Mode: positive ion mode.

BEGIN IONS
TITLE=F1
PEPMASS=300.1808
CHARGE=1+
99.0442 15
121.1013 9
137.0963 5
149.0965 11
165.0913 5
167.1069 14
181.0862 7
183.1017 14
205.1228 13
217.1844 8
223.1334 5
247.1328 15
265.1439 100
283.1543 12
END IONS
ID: Ion formula C15H26NO5+; adduct and structure open. RT = 14.4 min.
Peak formulas, by exact mass: 99.0442: C5H7O2+; 137.0963: C9H13O+; 149.0965: C10H13O+; 165.0913: C10H13O2+; 167.1069: C10H15O2+; 181.0862: C10H13O3+; 183.1017: C10H15O3+; 205.1228: C13H17O2+ (C2H9NO3 lost); 223.1334: C13H19O3+ (C2H7NO2 lost); 247.1328: C15H19O3+ (2 H2O + NH3 lost); 265.1439: C15H21O4+ (H2O + NH3 lost); 283.1543: C15H23O5+ (NH3 lost)

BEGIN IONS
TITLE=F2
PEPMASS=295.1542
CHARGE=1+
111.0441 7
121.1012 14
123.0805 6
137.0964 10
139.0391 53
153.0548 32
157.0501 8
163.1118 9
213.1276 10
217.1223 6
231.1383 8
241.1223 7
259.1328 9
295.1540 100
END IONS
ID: Ion C16H23O5+, likely [M+H]+ of C16H22O5; structure open. RT = 14.4 min.
Peak formulas, by exact mass: 111.0441: C6H7O2+; 123.0805: C8H11O+; 137.0964: C9H13O+; 139.0391: C7H7O3+; 153.0548: C8H9O3+; 157.0501: C7H9O4+; 163.1118: C11H15O+; 213.1276: C15H17O+ (CH6O4 lost); 217.1223: C14H17O2+ (C2H6O3 lost); 231.1383: C15H19O2+ (CH2O2 + H2O lost); 241.1223: C16H17O2+ (3 H2O lost); 259.1328: C16H19O3+ (2 H2O lost); 295.1540: C16H23O5+ (precursor)

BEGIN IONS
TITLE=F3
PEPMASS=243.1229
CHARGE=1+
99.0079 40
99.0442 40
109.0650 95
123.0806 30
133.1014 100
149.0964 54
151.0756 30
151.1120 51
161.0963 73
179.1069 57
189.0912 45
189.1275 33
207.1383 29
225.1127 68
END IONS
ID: Not annotated. RT = 14.3 min

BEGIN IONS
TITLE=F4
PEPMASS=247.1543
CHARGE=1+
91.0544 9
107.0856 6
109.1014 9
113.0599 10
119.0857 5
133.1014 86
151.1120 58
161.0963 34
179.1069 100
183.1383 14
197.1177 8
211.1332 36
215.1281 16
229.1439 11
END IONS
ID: Ion formula C12H23O5+; adduct and structure open. RT = 14.3 min.
Peak formulas, by exact mass: 91.0544: C7H7+; 107.0856: C8H11+; 109.1014: C8H13+; 113.0599: C6H9O2+; 119.0857: C9H11+; 133.1014: C10H13+; 151.1120: C10H15O+ (C2H8O4 lost); 161.0963: C11H13O+ (CH10O4 lost); 179.1069: C11H15O2+ (CH8O3 lost); 183.1383: C11H19O2+ (CH2O2 + H2O lost); 197.1177: C11H17O3+ (CH6O2 lost); 211.1332: C12H19O3+ (2 H2O lost); 215.1281: C11H19O4+ (CH4O lost); 229.1439: C12H21O4+ (H2O lost)

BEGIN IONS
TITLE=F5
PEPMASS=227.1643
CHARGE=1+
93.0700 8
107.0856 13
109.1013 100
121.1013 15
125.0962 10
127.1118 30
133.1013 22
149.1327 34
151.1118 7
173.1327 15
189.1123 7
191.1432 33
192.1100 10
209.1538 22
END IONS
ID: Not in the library, but it fragments like 7-methylidene-10-oxo-4-propan-2-ylundec-5-enoic acid (C=C(C=CC(CCC(=O)O)C(C)C)CCC(C)=O) offset by -26.0157 = -C2H2. Formula C13H22O3, [M+H]+. The scaffold is a hypothesis. RT = 14.6 min.
Peak formulas, by exact mass: 93.0700: C7H9+; 107.0856: C8H11+; 109.1013: C8H13+; 127.1118: C8H15O+; 133.1013: C10H13+ (C3H10O3 lost); 149.1327: C11H17+ (C2H6O3 lost); 151.1118: C10H15O+ (C3H8O2 lost); 173.1327: C13H17+ (3 H2O lost); 191.1432: C13H19O+ (2 H2O lost); 209.1538: C13H21O2+ (H2O lost)

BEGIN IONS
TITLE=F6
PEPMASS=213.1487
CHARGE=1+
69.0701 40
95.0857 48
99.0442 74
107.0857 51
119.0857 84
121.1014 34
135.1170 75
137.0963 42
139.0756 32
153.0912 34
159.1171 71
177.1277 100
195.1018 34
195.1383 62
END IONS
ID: Ion C12H21O3+, likely [M+H]+ of C12H20O3; structure open. RT = 14.6 min.
Peak formulas, by exact mass: 69.0701: C5H9+; 95.0857: C7H11+; 99.0442: C5H7O2+; 107.0857: C8H11+; 119.0857: C9H11+ (C3H10O3 lost); 135.1170: C10H15+ (C2H6O3 lost); 137.0963: C9H13O+ (C3H8O2 lost); 139.0756: C8H11O2+ (C4H10O lost); 153.0912: C9H13O2+ (C3H8O lost); 159.1171: C12H15+ (3 H2O lost); 177.1277: C12H17O+ (2 H2O lost); 195.1383: C12H19O2+ (H2O lost)

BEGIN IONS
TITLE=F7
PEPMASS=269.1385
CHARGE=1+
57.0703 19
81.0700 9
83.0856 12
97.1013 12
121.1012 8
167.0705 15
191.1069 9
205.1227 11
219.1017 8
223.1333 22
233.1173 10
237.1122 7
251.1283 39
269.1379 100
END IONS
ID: Ion formula C14H21O5+; adduct and structure open. RT = 14.4 min.
Peak formulas, by exact mass: 57.0703: C4H9+; 81.0700: C6H9+; 83.0856: C6H11+; 97.1013: C7H13+; 167.0705: C9H11O3+; 191.1069: C12H15O2+ (C2H6O3 lost); 205.1227: C13H17O2+ (CH2O2 + H2O lost); 219.1017: C13H15O3+ (CH6O2 lost); 223.1333: C13H19O3+ (CH2O2 lost); 233.1173: C14H17O3+ (2 H2O lost); 237.1122: C13H17O4+ (CH4O lost); 251.1283: C14H19O4+ (H2O lost); 269.1379: C14H21O5+ (precursor)

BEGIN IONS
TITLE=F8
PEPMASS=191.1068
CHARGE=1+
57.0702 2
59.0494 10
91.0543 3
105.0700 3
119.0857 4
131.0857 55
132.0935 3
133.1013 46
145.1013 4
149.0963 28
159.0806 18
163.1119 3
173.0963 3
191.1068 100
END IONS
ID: Ion formula C12H15O2+; adduct and structure open. RT = 14.5 min.
Peak formulas, by exact mass: 57.0702: C4H9+; 59.0494: C3H7O+; 91.0543: C7H7+; 105.0700: C8H9+ (C4H6O2 lost); 119.0857: C9H11+ (C3H4O2 lost); 131.0857: C10H11+ (C2H4O2 lost); 133.1013: C10H13+ (C2H2O2 lost); 145.1013: C11H13+ (CH2O2 lost); 149.0963: C10H13O+ (C2H2O lost); 159.0806: C11H11O+ (CH4O lost); 163.1119: C11H15O+ (CO lost); 173.0963: C12H13O+ (H2O lost); 191.1068: C12H15O2+ (precursor)

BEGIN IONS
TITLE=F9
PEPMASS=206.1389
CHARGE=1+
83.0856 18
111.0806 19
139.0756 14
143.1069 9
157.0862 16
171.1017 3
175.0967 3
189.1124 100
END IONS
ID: Ion C9H20NO4+, likely [M+NH4]+ of C9H16O4; structure open. RT = 14.1 min.
Peak formulas, by exact mass: 83.0856: C6H11+; 111.0806: C7H11O+ (C2H9NO3 lost); 139.0756: C8H11O2+ (CH9NO2 lost); 143.1069: C8H15O2+ (CH5NO2 lost); 157.0862: C8H13O3+ (CH7NO lost); 189.1124: C9H17O4+ (NH3 lost)
Chance of each structure for C9H16O4 [M+NH4]+: Suberic acid monomethyl ester, COC(=O)CCCCCCC(=O)O 0.13; Azelaic acid, O=C(O)CCCCCCCC(=O)O 0.09; not listed 0.78

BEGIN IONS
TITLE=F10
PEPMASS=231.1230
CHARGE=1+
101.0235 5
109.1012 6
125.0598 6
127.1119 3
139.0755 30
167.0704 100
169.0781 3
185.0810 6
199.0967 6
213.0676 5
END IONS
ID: Ion C11H19O5+, likely [M+H]+ of C11H18O5; structure open. RT = 14.3 min.
Peak formulas, by exact mass: 101.0235: C4H5O3+; 109.1012: C8H13+; 125.0598: C7H9O2+; 139.0755: C8H11O2+ (C3H8O3 lost); 167.0704: C9H11O3+ (C2H8O2 lost); 185.0810: C9H13O4+ (C2H6O lost); 199.0967: C10H15O4+ (CH4O lost)

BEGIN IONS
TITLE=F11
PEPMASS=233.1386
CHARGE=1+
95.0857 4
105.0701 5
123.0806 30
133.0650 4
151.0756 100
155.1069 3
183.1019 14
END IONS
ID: Ion C11H21O5+, likely [M+H]+ of C11H20O5; structure open. RT = 14.2 min.
Peak formulas, by exact mass: 95.0857: C7H11+; 105.0701: C8H9+; 123.0806: C8H11O+; 133.0650: C9H9O+; 151.0756: C9H11O2+ (C2H10O3 lost); 183.1019: C10H15O3+ (CH6O2 lost)

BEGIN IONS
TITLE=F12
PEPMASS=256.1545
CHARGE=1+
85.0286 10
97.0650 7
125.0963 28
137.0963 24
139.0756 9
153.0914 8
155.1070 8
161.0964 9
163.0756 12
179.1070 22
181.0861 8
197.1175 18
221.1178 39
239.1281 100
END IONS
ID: Ion formula C13H22NO4+; adduct and structure open. RT = 14.3 min.
Peak formulas, by exact mass: 85.0286: C4H5O2+; 97.0650: C6H9O+; 125.0963: C8H13O+; 137.0963: C9H13O+; 139.0756: C8H11O2+; 153.0914: C9H13O2+; 155.1070: C9H15O2+; 161.0964: C11H13O+ (C2H9NO3 lost); 163.0756: C10H11O2+ (C3H11NO2 lost); 179.1070: C11H15O2+ (C2H7NO2 lost); 181.0861: C10H13O3+ (C3H9NO lost); 197.1175: C11H17O3+ (C2H5NO lost); 221.1178: C13H17O3+ (H2O + NH3 lost); 239.1281: C13H19O4+ (NH3 lost)

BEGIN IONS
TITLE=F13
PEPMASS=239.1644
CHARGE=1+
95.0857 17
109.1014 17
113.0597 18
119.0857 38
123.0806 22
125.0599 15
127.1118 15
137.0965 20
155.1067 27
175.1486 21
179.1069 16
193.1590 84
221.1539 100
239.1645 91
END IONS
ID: Ion formula C14H23O3+; adduct and structure open. RT = 14.1 min.
Peak formulas, by exact mass: 95.0857: C7H11+; 109.1014: C8H13+; 113.0597: C6H9O2+; 119.0857: C9H11+; 123.0806: C8H11O+; 125.0599: C7H9O2+; 127.1118: C8H15O+; 137.0965: C9H13O+; 155.1067: C9H15O2+ (C5H8O lost); 175.1486: C13H19+ (CH2O2 + H2O lost); 179.1069: C11H15O2+ (C3H8O lost); 193.1590: C13H21O+ (CH2O2 lost); 221.1539: C14H21O2+ (H2O lost); 239.1645: C14H23O3+ (precursor)

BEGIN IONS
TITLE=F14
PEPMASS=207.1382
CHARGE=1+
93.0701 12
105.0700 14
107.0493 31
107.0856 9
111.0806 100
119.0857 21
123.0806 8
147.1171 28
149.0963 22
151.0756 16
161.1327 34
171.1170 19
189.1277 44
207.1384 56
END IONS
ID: Ion formula C13H19O2+; adduct and structure open. RT = 14.2 min.
Peak formulas, by exact mass: 93.0701: C7H9+; 105.0700: C8H9+; 107.0493: C7H7O+; 107.0856: C8H11+; 111.0806: C7H11O+ (C6H8O lost); 119.0857: C9H11+ (C4H8O2 lost); 123.0806: C8H11O+ (C5H8O lost); 147.1171: C11H15+ (C2H4O2 lost); 149.0963: C10H13O+ (C3H6O lost); 151.0756: C9H11O2+ (C4H8 lost); 161.1327: C12H17+ (CH2O2 lost); 171.1170: C13H15+ (2 H2O lost); 189.1277: C13H17O+ (H2O lost); 207.1384: C13H19O2+ (precursor)

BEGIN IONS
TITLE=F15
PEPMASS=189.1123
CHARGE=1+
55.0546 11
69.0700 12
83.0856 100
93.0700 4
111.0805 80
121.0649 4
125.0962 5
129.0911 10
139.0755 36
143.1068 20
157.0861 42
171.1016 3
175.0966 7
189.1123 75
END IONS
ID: Ion formula C9H17O4+; adduct and structure open. RT = 14.1 min.
Peak formulas, by exact mass: 55.0546: C4H7+; 69.0700: C5H9+; 83.0856: C6H11+; 111.0805: C7H11O+ (C2H6O3 lost); 121.0649: C8H9O+ (CH8O3 lost); 125.0962: C8H13O+ (CH2O2 + H2O lost); 129.0911: C7H13O2+ (C2H4O2 lost); 139.0755: C8H11O2+ (CH6O2 lost); 143.1068: C8H15O2+ (CH2O2 lost); 157.0861: C8H13O3+ (CH4O lost); 175.0966: C8H15O4+ (CH2 lost); 189.1123: C9H17O4+ (precursor)

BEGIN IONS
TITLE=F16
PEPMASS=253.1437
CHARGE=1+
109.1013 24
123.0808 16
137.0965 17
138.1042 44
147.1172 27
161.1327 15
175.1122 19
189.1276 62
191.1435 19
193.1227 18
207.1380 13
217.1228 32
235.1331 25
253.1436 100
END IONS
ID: Ion C14H21O4+, likely [M+H]+ of C14H20O4; structure open. RT = 14.2 min.
Peak formulas, by exact mass: 109.1013: C8H13+; 123.0808: C8H11O+; 137.0965: C9H13O+; 147.1172: C11H15+; 161.1327: C12H17+ (C2H4O4 lost); 175.1122: C12H15O+ (C2H6O3 lost); 189.1276: C13H17O+ (CH2O2 + H2O lost); 191.1435: C13H19O+ (CH2O3 lost); 193.1227: C12H17O2+ (C2H4O2 lost); 207.1380: C13H19O2+ (CH2O2 lost); 217.1228: C14H17O2+ (2 H2O lost); 235.1331: C14H19O3+ (H2O lost); 253.1436: C14H21O4+ (precursor)

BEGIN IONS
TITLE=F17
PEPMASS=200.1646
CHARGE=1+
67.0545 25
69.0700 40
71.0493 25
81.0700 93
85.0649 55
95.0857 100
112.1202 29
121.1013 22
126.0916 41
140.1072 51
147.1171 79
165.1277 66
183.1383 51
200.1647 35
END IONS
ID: Ion formula C11H22NO2+; adduct and structure open. RT = 14.5 min.
Peak formulas, by exact mass: 67.0545: C5H7+; 69.0700: C5H9+; 71.0493: C4H7O+; 81.0700: C6H9+; 85.0649: C5H9O+; 95.0857: C7H11+; 126.0916: C7H12NO+ (C4H10O lost); 140.1072: C8H14NO+ (C3H8O lost); 147.1171: C11H15+ (2 H2O + NH3 lost); 165.1277: C11H17O+ (H2O + NH3 lost); 183.1383: C11H19O2+ (NH3 lost); 200.1647: C11H22NO2+ (precursor)

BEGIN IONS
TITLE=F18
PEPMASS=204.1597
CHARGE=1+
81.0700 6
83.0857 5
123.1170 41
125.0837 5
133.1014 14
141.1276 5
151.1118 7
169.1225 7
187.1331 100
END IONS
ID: Ion formula C10H22NO3+; adduct and structure open. RT = 14.5 min.
Peak formulas, by exact mass: 81.0700: C6H9+; 83.0857: C6H11+; 123.1170: C9H15+ (CH7NO3 lost); 133.1014: C10H13+ (H9NO3 lost); 141.1276: C9H17O+ (CH5NO2 lost); 151.1118: C10H15O+ (2 H2O + NH3 lost); 169.1225: C10H17O2+ (H2O + NH3 lost); 187.1331: C10H19O3+ (NH3 lost)

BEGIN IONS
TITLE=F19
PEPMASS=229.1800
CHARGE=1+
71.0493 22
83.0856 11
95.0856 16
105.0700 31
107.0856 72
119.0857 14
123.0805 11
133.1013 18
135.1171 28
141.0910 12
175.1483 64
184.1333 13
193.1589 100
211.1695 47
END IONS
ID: Ion C13H25O3+, likely [M+H]+ of C13H24O3; structure open. RT = 14.6 min.
Peak formulas, by exact mass: 71.0493: C4H7O+; 83.0856: C6H11+; 95.0856: C7H11+; 105.0700: C8H9+; 107.0856: C8H11+; 119.0857: C9H11+; 123.0805: C8H11O+; 133.1013: C10H13+ (C3H12O3 lost); 135.1171: C10H15+ (C3H10O3 lost); 141.0910: C8H13O2+ (C5H12O lost); 175.1483: C13H19+ (3 H2O lost); 193.1589: C13H21O+ (2 H2O lost); 211.1695: C13H23O2+ (H2O lost)

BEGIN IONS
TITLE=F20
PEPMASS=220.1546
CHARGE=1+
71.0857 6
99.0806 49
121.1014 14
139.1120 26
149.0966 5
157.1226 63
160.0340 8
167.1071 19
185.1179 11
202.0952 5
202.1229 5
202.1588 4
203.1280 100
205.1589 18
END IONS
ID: Ion C10H22NO4+, likely [M+NH4]+ of C10H18O4; structure open. RT = 14.3 min.
Peak formulas, by exact mass: 71.0857: C5H11+; 99.0806: C6H11O+; 139.1120: C9H15O+ (CH7NO3 lost); 149.0966: C10H13O+ (H9NO3 lost); 157.1226: C9H17O2+ (CH5NO2 lost); 167.1071: C10H15O2+ (2 H2O + NH3 lost); 185.1179: C10H17O3+ (H2O + NH3 lost); 203.1280: C10H19O4+ (NH3 lost)

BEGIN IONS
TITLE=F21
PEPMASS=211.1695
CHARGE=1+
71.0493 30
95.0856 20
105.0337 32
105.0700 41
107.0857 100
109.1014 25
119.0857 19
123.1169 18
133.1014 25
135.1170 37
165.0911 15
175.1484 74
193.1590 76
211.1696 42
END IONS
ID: Ion C13H23O2+, likely [M+H]+ of C13H22O2; structure open. RT = 14.5 min.
Peak formulas, by exact mass: 71.0493: C4H7O+; 95.0856: C7H11+; 105.0700: C8H9+; 107.0857: C8H11+; 109.1014: C8H13+; 123.1169: C9H15+ (C4H8O2 lost); 133.1014: C10H13+ (C3H10O2 lost); 135.1170: C10H15+ (C3H8O2 lost); 175.1484: C13H19+ (2 H2O lost); 193.1590: C13H21O+ (H2O lost); 211.1696: C13H23O2+ (precursor)
Chance of each structure for C13H22O2 [M+H]+: CC(=O)CCC=C(C)CCC(=O)C(C)C (in silico) 0.09; C=C1CCC(O)C(C)(C)C1CCC(C)=O 0.07; 4-(4-hydroxy-2,6,6-trimethylcyclohexen-1-yl)butan-2-one, CC(=O)CCC1=C(C)CC(O)CC1(C)C 0.04; not listed 0.80

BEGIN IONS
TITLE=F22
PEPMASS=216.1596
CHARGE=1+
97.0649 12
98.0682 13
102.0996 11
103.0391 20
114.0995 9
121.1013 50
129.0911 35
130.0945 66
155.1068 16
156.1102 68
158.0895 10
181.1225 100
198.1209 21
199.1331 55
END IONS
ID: Ion C11H22NO3+, likely [M+NH4]+ of C11H18O3; structure open. RT = 14.4 min.
Peak formulas, by exact mass: 97.0649: C6H9O+; 103.0391: C4H7O3+; 129.0911: C7H13O2+ (C4H9NO lost); 155.1068: C9H15O2+ (C2H7NO lost); 181.1225: C11H17O2+ (H2O + NH3 lost); 199.1331: C11H19O3+ (NH3 lost)

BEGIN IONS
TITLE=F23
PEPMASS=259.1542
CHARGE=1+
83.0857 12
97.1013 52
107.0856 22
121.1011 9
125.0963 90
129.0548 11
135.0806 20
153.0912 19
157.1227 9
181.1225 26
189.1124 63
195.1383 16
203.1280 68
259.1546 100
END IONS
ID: Ion formula C13H23O5+; adduct and structure open. RT = 14.3 min.
Peak formulas, by exact mass: 83.0857: C6H11+; 97.1013: C7H13+; 107.0856: C8H11+; 125.0963: C8H13O+; 129.0548: C6H9O3+; 135.0806: C9H11O+; 153.0912: C9H13O2+; 157.1227: C9H17O2+; 181.1225: C11H17O2+ (C2H6O3 lost); 189.1124: C9H17O4+ (C4H6O lost); 195.1383: C12H19O2+ (CH2O2 + H2O lost); 203.1280: C10H19O4+ (C3H4O lost); 259.1546: C13H23O5+ (precursor)

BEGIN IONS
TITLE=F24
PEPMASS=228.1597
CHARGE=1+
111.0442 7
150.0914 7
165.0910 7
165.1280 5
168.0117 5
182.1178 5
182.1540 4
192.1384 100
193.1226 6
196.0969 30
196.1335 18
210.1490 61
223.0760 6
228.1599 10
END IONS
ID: Ion formula C12H22NO3+; adduct and structure open. RT = 14.3 min.
Peak formulas, by exact mass: 111.0442: C6H7O2+; 150.0914: C9H12NO+ (C3H10O2 lost); 165.0910: C10H13O2+ (C2H9NO lost); 165.1280: C11H17O+ (CH5NO2 lost); 182.1178: C10H16NO2+ (C2H6O lost); 182.1540: C11H20NO+ (CH2O2 lost); 192.1384: C12H18NO+ (2 H2O lost); 193.1226: C12H17O2+ (H2O + NH3 lost); 196.1335: C11H18NO2+ (CH4O lost); 210.1490: C12H20NO2+ (H2O lost); 228.1599: C12H22NO3+ (precursor)

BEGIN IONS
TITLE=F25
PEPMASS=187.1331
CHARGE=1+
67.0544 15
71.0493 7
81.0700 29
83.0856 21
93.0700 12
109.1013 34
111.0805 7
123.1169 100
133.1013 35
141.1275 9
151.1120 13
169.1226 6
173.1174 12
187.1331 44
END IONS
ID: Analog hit: 3-hydroxy-8-undecenoic acid | CCC=CCCCCC(O)CC(=O)O | [M+H]+ | delta -14.0157 | -CH2. Formula C10H18O3, [M+H]+. The link is tentative. RT = 14.5 min.
Peak formulas, by exact mass: 67.0544: C5H7+; 71.0493: C4H7O+; 81.0700: C6H9+; 83.0856: C6H11+; 93.0700: C7H9+ (C3H10O3 lost); 109.1013: C8H13+ (C2H6O3 lost); 123.1169: C9H15+ (CH2O2 + H2O lost); 133.1013: C10H13+ (3 H2O lost); 141.1275: C9H17O+ (CH2O2 lost); 151.1120: C10H15O+ (2 H2O lost); 169.1226: C10H17O2+ (H2O lost); 187.1331: C10H19O3+ (precursor)

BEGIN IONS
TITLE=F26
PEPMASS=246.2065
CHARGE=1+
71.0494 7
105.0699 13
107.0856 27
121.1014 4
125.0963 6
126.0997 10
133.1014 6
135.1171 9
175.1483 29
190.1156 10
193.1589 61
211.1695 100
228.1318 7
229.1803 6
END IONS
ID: Ion C13H28NO3+, likely [M+NH4]+ of C13H24O3; structure open. RT = 14.6 min.
Peak formulas, by exact mass: 71.0494: C4H7O+; 105.0699: C8H9+; 107.0856: C8H11+; 125.0963: C8H13O+; 133.1014: C10H13+; 135.1171: C10H15+; 175.1483: C13H19+ (H9NO3 lost); 193.1589: C13H21O+ (2 H2O + NH3 lost); 211.1695: C13H23O2+ (H2O + NH3 lost); 229.1803: C13H25O3+ (NH3 lost)

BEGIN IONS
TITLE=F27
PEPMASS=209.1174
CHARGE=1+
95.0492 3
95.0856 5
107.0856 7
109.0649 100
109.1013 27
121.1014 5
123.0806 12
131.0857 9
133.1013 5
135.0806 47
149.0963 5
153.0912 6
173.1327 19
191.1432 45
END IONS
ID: Ion formula C12H17O3+; adduct and structure open. RT = 14.6 min.
Peak formulas, by exact mass: 95.0856: C7H11+; 107.0856: C8H11+; 109.0649: C7H9O+; 109.1013: C8H13+; 123.0806: C8H11O+ (C4H6O2 lost); 131.0857: C10H11+ (C2H6O3 lost); 133.1013: C10H13+ (C2H4O3 lost); 135.0806: C9H11O+ (C3H6O2 lost); 149.0963: C10H13O+ (C2H4O2 lost); 153.0912: C9H13O2+ (C3H4O lost)

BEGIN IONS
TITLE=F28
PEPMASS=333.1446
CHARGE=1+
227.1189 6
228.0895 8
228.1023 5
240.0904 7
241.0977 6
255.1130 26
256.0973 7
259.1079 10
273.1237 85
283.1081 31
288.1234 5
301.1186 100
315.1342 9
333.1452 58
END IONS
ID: Ion C17H21N2O5+, likely [M+H]+ of C17H20N2O5; structure open. RT = 14.2 min.
Peak formulas, by exact mass: 227.1189: C14H15N2O+; 228.1023: C14H14NO2+; 241.0977: C14H13N2O2+ (C3H8O3 lost); 255.1130: C15H15N2O2+ (C2H6O3 lost); 256.0973: C15H14NO3+ (C2H7NO2 lost); 259.1079: C14H15N2O3+ (C3H6O2 lost); 273.1237: C15H17N2O3+ (C2H4O2 lost); 283.1081: C16H15N2O3+ (CH6O2 lost); 288.1234: C16H18NO4+ (CH3NO lost); 301.1186: C16H17N2O4+ (CH4O lost); 315.1342: C17H19N2O4+ (H2O lost); 333.1452: C17H21N2O5+ (precursor)

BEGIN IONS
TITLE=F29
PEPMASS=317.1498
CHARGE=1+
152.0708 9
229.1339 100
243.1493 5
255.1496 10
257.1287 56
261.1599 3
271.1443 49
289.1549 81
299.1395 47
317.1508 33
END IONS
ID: Ion C17H21N2O4+, likely [M+H]+ of C17H20N2O4; structure open. Class: Tetrapyrroles and derivatives. RT = 14.1 min.
Peak formulas, by exact mass: 152.0708: C8H10NO2+; 229.1339: C14H17N2O+ (C3H4O3 lost); 243.1493: C15H19N2O+ (C2H2O3 lost); 255.1496: C16H19N2O+ (CH2O3 lost); 257.1287: C15H17N2O2+ (C2H4O2 lost); 271.1443: C16H19N2O2+ (CH2O2 lost); 289.1549: C16H21N2O3+ (CO lost); 299.1395: C17H19N2O3+ (H2O lost); 317.1508: C17H21N2O4+ (precursor)
Chance of each structure for C17H20N2O4 [M+H]+: CCC1=C(C)C(=O)NC1=Cc1[nH]c(C=O)c(CCC(=O)O)c1C (in silico) 0.11; CCC1=C(C)C(=Cc2[nH]c(C=O)c(CCC(=O)O)c2C)NC1=O (in silico) 0.05; not listed 0.84

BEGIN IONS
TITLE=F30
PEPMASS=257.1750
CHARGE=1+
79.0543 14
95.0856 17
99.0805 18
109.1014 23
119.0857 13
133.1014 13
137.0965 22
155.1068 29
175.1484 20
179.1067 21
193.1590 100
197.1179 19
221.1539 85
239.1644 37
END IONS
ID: Ion formula C14H25O4+; adduct and structure open. RT = 14.1 min.
Peak formulas, by exact mass: 79.0543: C6H7+; 95.0856: C7H11+; 99.0805: C6H11O+; 109.1014: C8H13+; 119.0857: C9H11+; 133.1014: C10H13+; 137.0965: C9H13O+; 155.1068: C9H15O2+; 175.1484: C13H19+ (CH6O4 lost); 179.1067: C11H15O2+ (C3H10O2 lost); 193.1590: C13H21O+ (CH2O2 + H2O lost); 197.1179: C11H17O3+ (C3H8O lost); 221.1539: C14H21O2+ (2 H2O lost); 239.1644: C14H23O3+ (H2O lost)

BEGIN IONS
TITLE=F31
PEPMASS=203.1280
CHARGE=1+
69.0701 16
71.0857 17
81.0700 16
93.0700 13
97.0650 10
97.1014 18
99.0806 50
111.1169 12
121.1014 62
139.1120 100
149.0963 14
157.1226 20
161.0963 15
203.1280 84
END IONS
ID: Ion formula C10H19O4+; adduct and structure open. RT = 14.3 min.
Peak formulas, by exact mass: 69.0701: C5H9+; 71.0857: C5H11+; 81.0700: C6H9+; 93.0700: C7H9+; 97.0650: C6H9O+; 97.1014: C7H13+; 99.0806: C6H11O+; 111.1169: C8H15+ (C2H4O4 lost); 139.1120: C9H15O+ (CH2O2 + H2O lost); 149.0963: C10H13O+ (3 H2O lost); 157.1226: C9H17O2+ (CH2O2 lost); 203.1280: C10H19O4+ (precursor)

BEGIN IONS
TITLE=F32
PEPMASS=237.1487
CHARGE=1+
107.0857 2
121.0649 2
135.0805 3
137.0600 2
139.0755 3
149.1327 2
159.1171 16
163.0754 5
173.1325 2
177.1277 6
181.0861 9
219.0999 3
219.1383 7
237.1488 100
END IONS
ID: Ion formula C14H21O3+; adduct and structure open. RT = 14.2 min.
Peak formulas, by exact mass: 107.0857: C8H11+; 121.0649: C8H9O+; 135.0805: C9H11O+; 137.0600: C8H9O2+; 139.0755: C8H11O2+ (C6H10O lost); 149.1327: C11H17+ (C3H4O3 lost); 159.1171: C12H15+ (C2H6O3 lost); 163.0754: C10H11O2+ (C4H10O lost); 173.1325: C13H17+ (CH2O2 + H2O lost); 177.1277: C12H17O+ (C2H4O2 lost); 181.0861: C10H13O3+ (C4H8 lost); 219.1383: C14H19O2+ (H2O lost); 237.1488: C14H21O3+ (precursor)

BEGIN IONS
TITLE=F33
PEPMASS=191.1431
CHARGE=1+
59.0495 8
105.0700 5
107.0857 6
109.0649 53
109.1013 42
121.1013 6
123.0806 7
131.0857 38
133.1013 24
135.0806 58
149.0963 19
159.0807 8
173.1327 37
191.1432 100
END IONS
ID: Ion formula C13H19O+; adduct and structure open. RT = 14.6 min.
Peak formulas, by exact mass: 59.0495: C3H7O+; 105.0700: C8H9+ (C5H10O lost); 107.0857: C8H11+ (C5H8O lost); 109.0649: C7H9O+ (C6H10 lost); 109.1013: C8H13+ (C5H6O lost); 123.0806: C8H11O+ (C5H8 lost); 131.0857: C10H11+ (C3H8O lost); 133.1013: C10H13+ (C3H6O lost); 135.0806: C9H11O+ (C4H8 lost); 149.0963: C10H13O+ (C3H6 lost); 173.1327: C13H17+ (H2O lost); 191.1432: C13H19O+ (precursor)

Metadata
Source given for the study: environmental samples
Preparation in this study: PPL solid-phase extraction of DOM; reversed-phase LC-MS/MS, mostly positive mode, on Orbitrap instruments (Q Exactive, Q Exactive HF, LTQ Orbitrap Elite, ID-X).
This injection: material: algae extract; method: laboratory 24; extract: PPL solid-phase extraction
Dataset: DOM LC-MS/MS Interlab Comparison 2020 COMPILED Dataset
